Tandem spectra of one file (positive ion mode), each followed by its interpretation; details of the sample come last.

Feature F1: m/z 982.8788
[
• 93.0699 — 166 C7H9+;
• 95.0854 — 462 C7H11+;
• 97.1011 — 173 C7H13+;
• 105.0699 — 173 C8H9+;
• 107.0856 — 154 C8H11+;
• 109.1012 — 269 C8H13+;
• 119.0857 — 166 C9H11+;
• 121.1013 — 345 C9H13+;
• 131.0858 — 177 C10H11+;
• 133.1013 — 182 C10H13+;
• 135.1171 — 218 C10H15+;
• 339.2903 — 270 C21H39O3+;
• 341.3062 — 235 C21H41O3+;
• 605.5513 — 999 C39H73O4+;
• 633.5840 — 163 C41H77O4+;
• 659.5980 — 455 C43H79O4+;
• 681.5822 — 422 C45H77O4+;
• 683.5984 — 476 C45H79O4+
]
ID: [M+NH4]+ of TG 60:5, C63H112O6 (rule-based lipid annotation). Observed at 1756 s.

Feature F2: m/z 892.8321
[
• 95.0854 — 348 C7H11+;
• 97.1011 — 170 C7H13+;
• 109.1012 — 279 C8H13+;
• 111.1169 — 110 C8H15+;
• 121.1012 — 100 C9H13+;
• 123.1170 — 148 C9H15+;
• 135.1171 — 117 C10H15+;
• 265.2529 — 145 C18H33O+;
• 565.5199 — 133 C36H69O4+;
• 577.5198 — 380 C37H69O4+;
• 579.5352 — 293 C37H71O4+;
• 591.5359 — 999 C38H71O4+;
• 592.5395 — 142;
• 593.5509 — 882 C38H73O4+;
• 594.5547 — 148;
• 605.5511 — 615 C39H73O4+;
• 619.5669 — 805 C40H75O4+;
• 620.5718 — 110
]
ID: [M+NH4]+ of TG 53:1, C56H106O6 (rule-based lipid annotation). Observed at 1751 s.

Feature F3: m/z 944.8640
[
• 95.0854 — 495 C7H11+;
• 97.1011 — 267 C7H13+;
• 109.1013 — 395 C8H13+;
• 121.1013 — 320 C9H13+;
• 123.1170 — 223 C9H15+;
• 135.1171 — 311 C10H15+;
• 593.5510 — 239 C38H73O4+;
• 605.5515 — 241 C39H73O4+;
• 617.5518 — 352 C40H73O4+;
• 619.5673 — 292 C40H75O4+;
• 631.5668 — 386 C41H75O4+;
• 643.5667 — 460 C42H75O4+;
• 645.5829 — 999 C42H77O4+;
• 647.5984 — 218 C42H79O4+;
• 657.5826 — 197 C43H77O4+;
• 659.5982 — 227 C43H79O4+;
• 671.5991 — 389 C44H79O4+;
• 673.6140 — 339 C44H81O4+
]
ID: triacylglycerol; TG 57:3; C60H110O6; [M+NH4]+. Observed at 1757 s.

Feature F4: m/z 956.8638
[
• 93.0698 — 270 C7H9+;
• 95.0854 — 648 C7H11+;
• 97.1011 — 278 C7H13+;
• 107.0855 — 236 C8H11+;
• 109.1013 — 462 C8H13+;
• 121.1013 — 419 C9H13+;
• 123.1170 — 308 C9H15+;
• 135.1171 — 381 C10H15+;
• 205.1956 — 234 C15H25+;
• 313.2744 — 292 C19H37O3+;
• 341.3055 — 402 C21H41O3+;
• 579.5354 — 668 C37H71O4+;
• 605.5516 — 999 C39H73O4+;
• 629.5519 — 216 C41H73O4+;
• 633.5827 — 982 C41H77O4+;
• 655.5670 — 982 C43H75O4+;
• 657.5825 — 654 C43H77O4+;
• 683.5994 — 483 C45H79O4+
]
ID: Level 3: TG 58:4 | C61H110O6 | [M+NH4]+. Observed at 1754 s.

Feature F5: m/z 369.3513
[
• 95.0854 — 77 C7H11+;
• 109.1013 — 96 C8H13+;
• 123.1170 — 51 C9H15+;
• 135.1171 — 138 C10H15+;
• 147.1171 — 178 C11H15+;
• 149.1326 — 89 C11H17+;
• 161.1327 — 198 C12H17+;
• 163.1483 — 50 C12H19+;
• 175.1483 — 103 C13H19+;
• 189.1643 — 65 C14H21+;
• 203.1799 — 58 C15H23+;
• 215.1799 — 87 C16H23+;
• 233.2268 — 53 C17H29+;
• 243.2110 — 76 C18H27+;
• 257.2269 — 60 C19H29+;
• 259.2426 — 77 C19H31+;
• 287.2740 — 54 C21H35+;
• 369.3522 — 999 C27H45+ precursor
]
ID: The ion is C27H45+. Class: Steroids and steroid derivatives. Confidence 1.00. Observed at 1752 s.

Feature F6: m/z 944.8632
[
• 95.0854 — 324 C7H11+;
• 97.1011 — 168 C7H13+;
• 109.1013 — 235 C8H13+;
• 121.1013 — 200 C9H13+;
• 123.1170 — 128 C9H15+;
• 135.1171 — 197 C10H15+;
• 265.2530 — 206 C18H33O+;
• 577.5200 — 115 C37H69O4+;
• 603.5355 — 262 C39H71O4+;
• 617.5513 — 352 C40H73O4+;
• 618.5548 — 129;
• 631.5667 — 293 C41H75O4+;
• 632.5707 — 127;
• 645.5829 — 999 C42H77O4+;
• 646.5860 — 421;
• 659.5984 — 130 C43H79O4+;
• 671.5983 — 174 C44H79O4+;
• 673.6138 — 184 C44H81O4+
]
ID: [M+NH4]+ of TG 57:3, C60H110O6 (rule-based lipid annotation). Observed at 1748 s.

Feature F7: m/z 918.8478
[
• 95.0854 — 214 C7H11+;
• 97.1010 — 123 C7H13+;
• 109.1012 — 165 C8H13+;
• 121.1012 — 109 C9H13+;
• 123.1169 — 91 C9H15+;
• 135.1170 — 129 C10H15+;
• 265.2528 — 167 C18H33O+;
• 279.2683 — 74 C19H35O+;
• 577.5193 — 117 C37H69O4+;
• 591.5356 — 209 C38H71O4+;
• 603.5351 — 212 C39H71O4+;
• 605.5511 — 476 C39H73O4+;
• 617.5510 — 447 C40H73O4+;
• 619.5668 — 999 C40H75O4+;
• 631.5660 — 133 C41H75O4+;
• 633.5834 — 101 C41H77O4+;
• 645.5826 — 265 C42H77O4+;
• 647.5982 — 95 C42H79O4+
]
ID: [M+NH4]+ of TG 55:2, C58H108O6 (rule-based lipid annotation). Observed at 1753 s.

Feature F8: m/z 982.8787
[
• 93.0697 — 363 C7H9+;
• 95.0854 — 799 C7H11+;
• 97.1011 — 273 C7H13+;
• 107.0855 — 259 C8H11+;
• 109.1014 — 536 C8H13+;
• 121.1012 — 493 C9H13+;
• 123.1171 — 258 C9H15+;
• 135.1172 — 517 C10H15+;
• 265.2522 — 311 C18H33O+;
• 339.2900 — 245 C21H39O3+;
• 577.5186 — 599 C37H69O4+;
• 605.5530 — 391;
• 631.5656 — 867 C41H75O4+;
• 655.5707 — 443;
• 659.5975 — 372 C43H79O4+;
• 681.5825 — 304 C45H77O4+;
• 683.5985 — 999 C45H79O4+;
• 709.6121 — 562 C47H81O4+
]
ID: The ion is C63H116NO6+. Class: Glycerolipids. Confidence 1.00. Observed at 1748 s.

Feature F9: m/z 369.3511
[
• 95.0854 — 45 C7H11+;
• 109.1013 — 55 C8H13+;
• 123.1171 — 36 C9H15+;
• 135.1171 — 101 C10H15+;
• 147.1172 — 120 C11H15+;
• 149.1327 — 62 C11H17+;
• 161.1328 — 133 C12H17+;
• 163.1484 — 35 C12H19+;
• 175.1485 — 70 C13H19+;
• 189.1642 — 47 C14H21+;
• 203.1799 — 44 C15H23+;
• 215.1800 — 58 C16H23+;
• 233.2269 — 42 C17H29+;
• 243.2111 — 65 C18H27+;
• 257.2268 — 53 C19H29+;
• 259.2427 — 52 C19H31+;
• 287.2739 — 44 C21H35+;
• 369.3523 — 999 C27H45+ precursor
]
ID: The ion is C27H45+. Class: Steroids and steroid derivatives. Confidence 1.00. Observed at 1760 s.

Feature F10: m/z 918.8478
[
• 549.5837 — 37;
• 563.5698 — 58;
• 565.6281 — 31;
• 577.6016 — 123;
• 579.6072 — 45 C39H79O2+;
• 589.6297 — 57 C41H81O+;
• 591.6100 — 260 C40H79O2+;
• 593.6241 — 51 C40H81O2+;
• 603.6384 — 237;
• 605.6442 — 525;
• 617.6854 — 476;
• 619.6397 — 999 C42H83O2+;
• 631.6878 — 132;
• 633.6439 — 118;
• 645.6600 — 243;
• 647.6970 — 133;
• 901.0889 — 33;
• 901.9636 — 234
]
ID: The ion is C58H112NO6+. Class: Glycerolipids. Confidence 0.97. Observed at 1753 s.

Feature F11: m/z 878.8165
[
• 95.0854 — 225 C7H11+;
• 97.1010 — 116 C7H13+;
• 109.1012 — 144 C8H13+;
• 121.1013 — 97 C9H13+;
• 123.1170 — 106 C9H15+;
• 135.1171 — 99 C10H15+;
• 239.2374 — 107 C16H31O+;
• 247.2426 — 65 C18H31+;
• 265.2532 — 105 C18H33O+;
• 267.2688 — 64 C18H35O+;
• 313.2744 — 156 C19H37O3+;
• 341.3054 — 172 C21H41O3+;
• 549.4890 — 86 C35H65O4+;
• 551.5048 — 117 C35H67O4+;
• 577.5197 — 799 C37H69O4+;
• 579.5349 — 999 C37H71O4+;
• 605.5511 — 766 C39H73O4+;
• 607.5665 — 251 C39H75O4+
]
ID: Lipid: TG 52:1 (C55H104O6, [M+NH4]+). Observed at 1746 s.

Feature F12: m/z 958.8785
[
• 95.0854 — 333 C7H11+;
• 97.1010 — 161 C7H13+;
• 109.1012 — 216 C8H13+;
• 111.1169 — 117 C8H15+;
• 121.1013 — 179 C9H13+;
• 135.1171 — 188 C10H15+;
• 265.2530 — 218 C18H33O+;
• 575.5042 — 192 C37H67O4+;
• 576.5076 — 188;
• 603.5352 — 257 C39H71O4+;
• 604.5395 — 291;
• 631.5671 — 221 C41H75O4+;
• 632.5706 — 247;
• 659.5981 — 725 C43H79O4+;
• 660.6012 — 999;
• 686.6176 — 124;
• 687.6287 — 205 C45H83O4+;
• 688.6328 — 319
]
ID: triacylglycerol; TG 58:3; C61H112O6; [M+NH4]+. Observed at 1763 s.

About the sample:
Organism: Homo sapiens
Mass spectrometer: LTQ Orbitrap Velos
Study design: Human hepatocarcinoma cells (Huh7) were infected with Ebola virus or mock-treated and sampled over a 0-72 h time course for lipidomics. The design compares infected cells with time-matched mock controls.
This injection: method: lipidomics LC-MS/MS positive mode, LTQ Orbitrap Velos; treatment: Ebola virus infection; time: 24 h; material: hepatocarcinoma cell line cells; extract: chloroform/methanol lipid phase (MPLEx)
Data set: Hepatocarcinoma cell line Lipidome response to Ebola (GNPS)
